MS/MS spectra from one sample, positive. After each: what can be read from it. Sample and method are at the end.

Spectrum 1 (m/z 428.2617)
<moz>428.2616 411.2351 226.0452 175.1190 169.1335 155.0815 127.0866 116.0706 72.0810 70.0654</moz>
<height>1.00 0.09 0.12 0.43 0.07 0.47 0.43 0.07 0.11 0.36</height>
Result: Fragment formulas: 226.0452 C8H8N3O5+, 175.1190 C6H15N4O2+, 155.0815 C7H11N2O2+, 127.0866 C6H11N2O+, 72.0810 C4H10N+, 70.0654 C4H8N+. Ion C18H34N7O5+, likely [M+H]+ of C18H33N7O5; structure open. Class: Polypeptides. Eluted at 0.5 min.

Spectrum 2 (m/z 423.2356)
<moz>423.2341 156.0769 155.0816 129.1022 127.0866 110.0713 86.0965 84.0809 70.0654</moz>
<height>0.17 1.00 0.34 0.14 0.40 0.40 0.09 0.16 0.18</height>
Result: Fragment formulas: 156.0769 C6H10N3O2+, 155.0816 C7H11N2O2+, 127.0866 C6H11N2O+, 110.0713 C5H8N3+. Ion C19H31N6O5+, likely [M+H]+ of C19H30N6O5; structure open. Class: Polypeptides. Eluted at 0.6 min.
Chance of each structure for C19H30N6O5 [M+H]+: 0.19 CC(C)CC(NC(=O)C1CCCN1C(=O)CN)C(=O)NC(Cc1cnc[nH]1)C(=O)O (in silico); 0.03 CCC(C)C(NC(=O)C1CCCN1C(=O)CN)C(=O)NC(Cc1cnc[nH]1)C(=O)O (in silico); 0.78 something else

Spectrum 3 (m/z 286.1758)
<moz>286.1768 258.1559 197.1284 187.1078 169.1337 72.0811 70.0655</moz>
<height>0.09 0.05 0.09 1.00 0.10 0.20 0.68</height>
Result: Main product ions: 197.1284 C10H17N2O2+, 187.1078 C8H15N2O3+, 169.1337 C9H17N2O+, 72.0811 C4H10N+, 70.0655 C4H8N+. Ion C13H24N3O4+, likely [M+H]+ of C13H23N3O4; structure open. Eluted at 0.6 min.

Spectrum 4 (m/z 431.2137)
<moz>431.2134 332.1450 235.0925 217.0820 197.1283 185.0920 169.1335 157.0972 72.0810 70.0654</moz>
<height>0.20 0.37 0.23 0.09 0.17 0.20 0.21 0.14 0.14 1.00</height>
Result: Fragments: 332.1450 C13H22N3O7+, 235.0925 C8H15N2O6+, 197.1283 C10H17N2O2+, 185.0920 C8H13N2O3+, 169.1335 C9H17N2O+, 70.0654 C4H8N+. Ion C18H31N4O8+, likely [M+H]+ of C18H30N4O8; structure open. Class: Polypeptides. Eluted at 0.6 min.
Chance of each structure for C18H30N4O8 [M+H]+: 0.20 CC(C)C(N)C(=O)N1CCCC1C(=O)NC(CO)C(=O)NC(CCC(=O)O)C(=O)O (in silico); 0.80 something else

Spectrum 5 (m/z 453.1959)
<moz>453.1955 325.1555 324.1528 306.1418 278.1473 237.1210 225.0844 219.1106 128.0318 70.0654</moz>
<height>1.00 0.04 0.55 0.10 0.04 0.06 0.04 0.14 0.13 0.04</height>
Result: Assigned ions: 324.1528 C13H23N3NaO5+, 219.1106 C10H16N2NaO2+, 128.0318 C3H7NNaO3+. Ion C18H30N4NaO8+, likely [M+Na]+ of C18H30N4O8; structure open. Class: Polypeptides. Eluted at 0.6 min.
Chance of each structure for C18H30N4O8 [M+Na]+: 0.18 CC(C)C(N)C(=O)N1CCCC1C(=O)NC(CO)C(=O)NC(CCC(=O)O)C(=O)O (in silico); 0.82 something else

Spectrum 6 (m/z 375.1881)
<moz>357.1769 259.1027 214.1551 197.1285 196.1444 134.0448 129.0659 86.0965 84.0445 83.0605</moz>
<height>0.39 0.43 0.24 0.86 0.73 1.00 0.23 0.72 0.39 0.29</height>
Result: Ion C15H27N4O7+, likely [M+H]+ of C15H26N4O7; structure open. Eluted at 0.6 min.
Chance of each structure for C15H26N4O7 [M+H]+: 0.44 Gln-Leu-Asp, CC(C)CC(NC(=O)C(N)CCC(N)=O)C(=O)NC(CC(=O)O)C(=O)O; 0.04 Gln-Ile-Asp, CCC(C)C(NC(=O)C(N)CCC(N)=O)C(=O)NC(CC(=O)O)C(=O)O; 0.52 something else

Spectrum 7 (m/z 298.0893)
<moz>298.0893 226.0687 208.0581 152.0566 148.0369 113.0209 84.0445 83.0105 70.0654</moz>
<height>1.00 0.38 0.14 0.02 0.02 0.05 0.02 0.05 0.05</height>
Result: Main product ions: 226.0687 C8H13NNaO5+, 208.0581 C8H11NNaO4+, 113.0209 C3H6NaO3+, 83.0105 C2H4NaO2+. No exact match. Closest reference: N-Acetylmuramic Acid, CC(O)=NC1C(O)OC(CO)C(O)C1OC(C)C(=O)O ([M+Na]+ 316.1003), shifted by -18.0106 (-H2O). Ion formula C11H17NNaO7+. Treat the relationship as a lead only. Eluted at 0.6 min.

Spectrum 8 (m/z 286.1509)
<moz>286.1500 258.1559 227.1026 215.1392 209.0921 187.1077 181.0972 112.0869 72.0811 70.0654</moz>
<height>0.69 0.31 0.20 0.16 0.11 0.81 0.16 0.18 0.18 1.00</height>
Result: Peaks explained: 187.1077 C8H15N2O3+, 70.0654 C4H8N+. Ion C11H20N5O4+, likely [M+H]+ of C11H19N5O4; structure open. Class: Carboxylic acids and derivatives. Eluted at 0.6 min.
Chance of each structure for C11H19N5O4 [M+H]+: 0.41 cyclo(L-arginyl-glutamyl), N=C(N)NCCCC1NC(=O)C(CCC(=O)O)NC1=O; 0.03 NC(N)=NCCCC(N)C(=O)OC(=O)C1CCC(=O)N1; 0.03 CC1OC(=O)C(CCCNC(=N)N)NC(=O)CNC1=O (in silico); 0.53 something else

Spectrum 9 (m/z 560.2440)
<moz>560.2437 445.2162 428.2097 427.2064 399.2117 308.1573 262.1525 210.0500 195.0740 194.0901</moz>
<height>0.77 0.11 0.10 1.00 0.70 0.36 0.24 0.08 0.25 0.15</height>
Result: Fragment formulas: 445.2162 C19H30N6NaO5+, 262.1525 C12H21N3NaO2+, 195.0740 C7H12N2NaO3+, 194.0901 C7H13N3NaO2+. Ion C23H35N7NaO8+, likely [M+Na]+ of C23H35N7O8; structure open. Class: Polypeptides. Eluted at 0.6 min.
Chance of each structure for C23H35N7O8 [M+Na]+: 0.07 CC(C)CC(NC(=O)C1CCCN1C(=O)CN)C(=O)NC(Cc1cnc[nH]1)C(=O)NC(CC(=O)O)C(=O)O (in silico); 0.03 CCC(C)C(NC(=O)C1CCCN1C(=O)CN)C(=O)NC(Cc1cnc[nH]1)C(=O)NC(CC(=O)O)C(=O)O (in silico); 0.90 something else

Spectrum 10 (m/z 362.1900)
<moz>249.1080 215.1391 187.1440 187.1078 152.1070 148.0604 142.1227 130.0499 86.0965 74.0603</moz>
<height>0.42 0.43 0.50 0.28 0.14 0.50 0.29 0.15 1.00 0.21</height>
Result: Assigned ions: 215.1391 C10H19N2O3+, 187.1440 C9H19N2O2+, 148.0604 C5H10NO4+, 86.0965 C5H12N+. Ion C15H28N3O7+, likely [M+H]+ of C15H27N3O7; structure open. Class: Polypeptides. Eluted at 0.7 min.
Chance of each structure for C15H27N3O7 [M+H]+: 0.12 Leu-Thr-Glu, CC(C)CC(N)C(=O)NC(C(=O)NC(CCC(=O)O)C(=O)O)C(C)O; 0.09 Ile-Thr-Glu, CCC(C)C(N)C(=O)NC(C(=O)NC(CCC(=O)O)C(=O)O)C(C)O; 0.79 something else

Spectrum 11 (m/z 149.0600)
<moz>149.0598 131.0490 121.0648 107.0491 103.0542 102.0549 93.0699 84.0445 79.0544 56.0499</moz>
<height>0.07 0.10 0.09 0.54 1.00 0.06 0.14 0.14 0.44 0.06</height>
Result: Fragment formulas: 107.0491 C7H7O+, 103.0542 C8H7+. Ion C9H9O2+, likely [M+H]+ of C9H8O2; structure open. Eluted at 0.7 min.

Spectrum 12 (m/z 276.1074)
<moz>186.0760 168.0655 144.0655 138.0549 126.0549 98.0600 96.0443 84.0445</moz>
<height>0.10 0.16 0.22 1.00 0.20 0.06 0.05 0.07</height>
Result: Main product ions: 144.0655 C6H10NO3+, 138.0549 C7H8NO2+. Ion formula C11H18NO7+; adduct and structure open. Class: Organooxygen compounds. Eluted at 0.7 min.

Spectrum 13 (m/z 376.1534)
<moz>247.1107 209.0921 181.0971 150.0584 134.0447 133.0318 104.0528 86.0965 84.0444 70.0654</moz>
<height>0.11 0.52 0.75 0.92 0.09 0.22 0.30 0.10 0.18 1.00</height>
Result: Main product ions: 181.0971 C9H13N2O2+, 150.0584 C5H12NO2S+, 70.0654 C4H8N+. Ion C15H26N3O6S+, likely [M+H]+ of C15H25N3O6S; structure open. Eluted at 0.7 min.
Chance of each structure for C15H25N3O6S [M+H]+: 0.11 Glu-Pro-Met, CSCCC(NC(=O)C1CCCN1C(=O)C(N)CCC(=O)O)C(=O)O; 0.10 Glu-Met-Pro, CSCCC(NC(=O)C(N)CCC(=O)O)C(=O)N1CCCC1C(=O)O; 0.79 something else

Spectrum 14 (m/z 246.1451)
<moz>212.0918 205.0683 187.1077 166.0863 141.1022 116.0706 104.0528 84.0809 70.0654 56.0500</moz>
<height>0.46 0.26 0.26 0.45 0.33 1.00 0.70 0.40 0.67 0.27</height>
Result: Fragments: 166.0863 C9H12NO2+, 116.0706 C5H10NO2+, 84.0809 C5H10N+, 70.0654 C4H8N+. Ion C10H20N3O4+, likely [M+H]+ of C10H19N3O4; structure open. Class: Carboxylic acids and derivatives. Eluted at 0.7 min.
Chance of each structure for C10H19N3O4 [M+H]+: 0.07 Asparaginyl-Isoleucine, CCC(C)C(NC(=O)C(N)CC(N)=O)C(=O)O; 0.05 Asn-Leu, CC(C)CC(NC(=O)C(N)CC(N)=O)C(=O)O; 0.88 something else

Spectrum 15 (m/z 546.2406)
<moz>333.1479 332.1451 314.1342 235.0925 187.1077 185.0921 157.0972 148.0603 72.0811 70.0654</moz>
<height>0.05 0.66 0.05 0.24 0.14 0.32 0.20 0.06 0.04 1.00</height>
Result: Ion C22H36N5O11+, likely [M+H]+ of C22H35N5O11; structure open. Class: Polypeptides. Eluted at 0.7 min.
Chance of each structure for C22H35N5O11 [M+H]+: 0.22 CC(C)C(NC(=O)C(N)CC(=O)O)C(=O)N1CCCC1C(=O)NC(CO)C(=O)NC(CCC(=O)O)C(=O)O (in silico); 0.78 something else

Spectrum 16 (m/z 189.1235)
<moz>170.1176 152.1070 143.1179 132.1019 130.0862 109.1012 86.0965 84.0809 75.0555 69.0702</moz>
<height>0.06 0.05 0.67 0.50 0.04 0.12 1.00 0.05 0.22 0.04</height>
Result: Assigned ions: 143.1179 C7H15N2O+, 132.1019 C6H14NO2+, 86.0965 C5H12N+, 75.0555 C2H7N2O+, 69.0702 C5H9+. C8H16N2O3, seen as [M+H]+. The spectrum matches Gly-Ile, CCC(C)C(N=C(O)CN)C(=O)O (MSI level 2). No standard was run, so an isomer is possible. (Carboxylic acids and derivatives). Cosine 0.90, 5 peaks. Eluted at 0.7 min.

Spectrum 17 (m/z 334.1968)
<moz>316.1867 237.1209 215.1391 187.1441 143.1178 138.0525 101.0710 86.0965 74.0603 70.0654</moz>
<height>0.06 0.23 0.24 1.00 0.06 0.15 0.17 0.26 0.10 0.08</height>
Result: Ion C14H28N3O6+, likely [M+H]+ of C14H27N3O6; structure open. Class: Polypeptides. Eluted at 0.7 min.
Chance of each structure for C14H27N3O6 [M+H]+: 0.19 Thr-Leu-Thr, CC(C)CC(NC(=O)C(N)C(C)O)C(=O)NC(C(=O)O)C(C)O; 0.11 Thr-Ile-Thr, CCC(C)C(NC(=O)C(N)C(C)O)C(=O)NC(C(=O)O)C(C)O; 0.70 something else

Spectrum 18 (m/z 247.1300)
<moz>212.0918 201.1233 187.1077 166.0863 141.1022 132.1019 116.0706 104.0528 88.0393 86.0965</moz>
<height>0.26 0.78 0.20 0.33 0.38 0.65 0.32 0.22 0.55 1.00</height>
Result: Losses: CH2O2 (formic acid (or H2O + CO)) to 201.1233. Marker ions: 86.0965 leucine/isoleucine immonium. Neutral formula C10H18N2O5 ([M+H]+); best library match aspartylleucine, SMILES CC(C)CC(NC(=O)C(N)CC(=O)O)C(=O)O. No standard was run, so an isomer is possible. Belongs to Organic acids and derivatives > Carboxylic acids and derivatives. Eluted at 0.8 min.

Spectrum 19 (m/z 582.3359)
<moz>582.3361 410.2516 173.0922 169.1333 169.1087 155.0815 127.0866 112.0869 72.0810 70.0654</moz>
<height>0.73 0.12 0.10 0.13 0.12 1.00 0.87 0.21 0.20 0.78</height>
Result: Assigned ions: 155.0815 C7H11N2O2+, 127.0866 C6H11N2O+. Ion C25H44N9O7+, likely [M+H]+ of C25H43N9O7; structure open. Class: Polypeptides. Eluted at 0.8 min.

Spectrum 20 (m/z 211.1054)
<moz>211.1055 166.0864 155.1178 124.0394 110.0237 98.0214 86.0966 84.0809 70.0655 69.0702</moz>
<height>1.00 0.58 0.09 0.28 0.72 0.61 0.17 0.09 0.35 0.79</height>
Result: Ion formula C8H16N2NaO3+; adduct and structure open. This ion alone may not settle the call. Eluted at 0.8 min.

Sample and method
Source given for the study: food fermentation metagenome
Instrument: Q Exactive
Preparation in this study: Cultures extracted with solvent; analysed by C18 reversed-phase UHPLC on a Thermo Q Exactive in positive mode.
Method: C18 RP-UHPLC positive, Q Exactive
Title: cheese cultures - Jan 2018
